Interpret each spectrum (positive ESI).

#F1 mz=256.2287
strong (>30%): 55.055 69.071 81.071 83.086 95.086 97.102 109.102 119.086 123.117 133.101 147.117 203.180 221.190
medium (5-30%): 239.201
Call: The ion is C15H30NO2+. Estimated probability 0.99. Elutes at 72.8 min.
Peak assignments: 55.055 = C4H7+; 69.071 = C5H9+; 81.071 = C6H9+; 83.086 = C6H11+; 95.086 = C7H11+; 97.102 = C7H13+; 109.102 = C8H13+; 119.086 = C9H11+; 123.117 = C9H15+; 133.101 = C10H13+; 203.180 = C15H23+ (loss of 2 H2O + NH3)

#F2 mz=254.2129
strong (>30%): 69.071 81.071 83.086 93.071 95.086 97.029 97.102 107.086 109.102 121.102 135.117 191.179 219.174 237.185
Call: The ion is C15H28NO2+. Estimated probability 0.97. Elutes at 73.3 min.
Peak assignments: 69.071 = C5H9+; 81.071 = C6H9+; 83.086 = C6H11+; 93.071 = C7H9+; 95.086 = C7H11+; 97.029 = C5H5O2+; 97.102 = C7H13+; 107.086 = C8H11+; 109.102 = C8H13+; 121.102 = C9H13+; 135.117 = C10H15+

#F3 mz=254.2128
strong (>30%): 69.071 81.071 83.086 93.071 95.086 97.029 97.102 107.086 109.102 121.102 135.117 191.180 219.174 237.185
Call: The ion is C15H28NO2+. Estimated probability 0.97. Elutes at 73.4 min.
Peak assignments: 69.071 = C5H9+; 81.071 = C6H9+; 83.086 = C6H11+; 93.071 = C7H9+; 95.086 = C7H11+; 97.029 = C5H5O2+; 97.102 = C7H13+; 107.086 = C8H11+; 109.102 = C8H13+; 121.102 = C9H13+; 135.117 = C10H15+

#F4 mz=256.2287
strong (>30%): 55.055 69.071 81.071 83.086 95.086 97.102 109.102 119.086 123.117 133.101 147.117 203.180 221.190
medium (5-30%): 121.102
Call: The ion is C15H30NO2+. Estimated probability 0.99. Elutes at 72.8 min.
Peak assignments: 55.055 = C4H7+; 69.071 = C5H9+; 81.071 = C6H9+; 83.086 = C6H11+; 95.086 = C7H11+; 97.102 = C7H13+; 109.102 = C8H13+; 119.086 = C9H11+; 121.102 = C9H13+; 123.117 = C9H15+; 133.101 = C10H13+; 203.180 = C15H23+ (loss of 2 H2O + NH3)

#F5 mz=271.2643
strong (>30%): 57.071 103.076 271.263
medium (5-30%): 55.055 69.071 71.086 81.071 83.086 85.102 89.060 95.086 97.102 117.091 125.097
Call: Likely formula C17H34O2 ([M+H]+, ion C17H35O2+). Estimated probability 0.98. Elutes at 72.6 min.
Peak assignments: 55.055 = C4H7+; 57.071 = C4H9+; 69.071 = C5H9+; 71.086 = C5H11+; 81.071 = C6H9+; 83.086 = C6H11+; 85.102 = C6H13+; 95.086 = C7H11+; 97.102 = C7H13+; 103.076 = C5H11O2+; 117.091 = C6H13O2+; 125.097 = C8H13O+; 271.263 = C17H35O2+ precursor
Possible structures for C17H34O2 [M+H]+ (probability): Methyl hexadecanoate, CCCCCCCCCCCCCCCC(=O)OC (38%); something else (62%)

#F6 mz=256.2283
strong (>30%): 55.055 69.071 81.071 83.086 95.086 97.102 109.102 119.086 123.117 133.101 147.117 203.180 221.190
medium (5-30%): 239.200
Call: The ion is C15H30NO2+. Estimated probability 0.99. Elutes at 72.9 min.
Peak assignments: 55.055 = C4H7+; 69.071 = C5H9+; 81.071 = C6H9+; 83.086 = C6H11+; 95.086 = C7H11+; 97.102 = C7H13+; 109.102 = C8H13+; 119.086 = C9H11+; 123.117 = C9H15+; 133.101 = C10H13+

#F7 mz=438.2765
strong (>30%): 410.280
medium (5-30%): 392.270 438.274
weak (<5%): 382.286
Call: Not annotated. Elutes at 73.8 min.

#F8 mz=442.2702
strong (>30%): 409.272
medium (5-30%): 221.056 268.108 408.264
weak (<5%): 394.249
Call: No annotation. Elutes at 73.8 min.

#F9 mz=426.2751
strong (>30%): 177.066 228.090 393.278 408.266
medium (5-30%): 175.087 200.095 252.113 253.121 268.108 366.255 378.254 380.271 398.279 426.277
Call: Unknown. Elutes at 73.9 min.

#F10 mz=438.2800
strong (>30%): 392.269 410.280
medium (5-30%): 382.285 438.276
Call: Not annotated. Elutes at 73.9 min.

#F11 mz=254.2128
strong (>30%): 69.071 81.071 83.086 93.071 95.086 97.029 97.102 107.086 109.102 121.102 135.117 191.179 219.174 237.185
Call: The ion is C15H28NO2+. Estimated probability 0.97. Elutes at 73.3 min.
Peak assignments: 69.071 = C5H9+; 81.071 = C6H9+; 83.086 = C6H11+; 93.071 = C7H9+; 95.086 = C7H11+; 97.029 = C5H5O2+; 97.102 = C7H13+; 107.086 = C8H11+; 109.102 = C8H13+; 121.102 = C9H13+; 135.117 = C10H15+

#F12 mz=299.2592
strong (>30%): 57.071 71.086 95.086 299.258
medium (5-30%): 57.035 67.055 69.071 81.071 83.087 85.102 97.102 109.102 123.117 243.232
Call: The ion is C18H35O3+. Estimated probability 1.00. Elutes at 72.6 min.
Peak assignments: 57.035 = C3H5O+; 57.071 = C4H9+; 67.055 = C5H7+; 69.071 = C5H9+; 71.086 = C5H11+; 81.071 = C6H9+; 83.087 = C6H11+; 85.102 = C6H13+; 95.086 = C7H11+; 97.102 = C7H13+; 109.102 = C8H13+; 123.117 = C9H15+; 299.258 = C18H35O3+ precursor

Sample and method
Source: Streptomyces coelicolor
Acquired on: Diones UltiMate 3000
Preparation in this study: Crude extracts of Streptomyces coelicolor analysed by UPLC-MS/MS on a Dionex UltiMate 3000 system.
Dataset: Streptomyces data August 2019
Tags: Streptomyces
Accession: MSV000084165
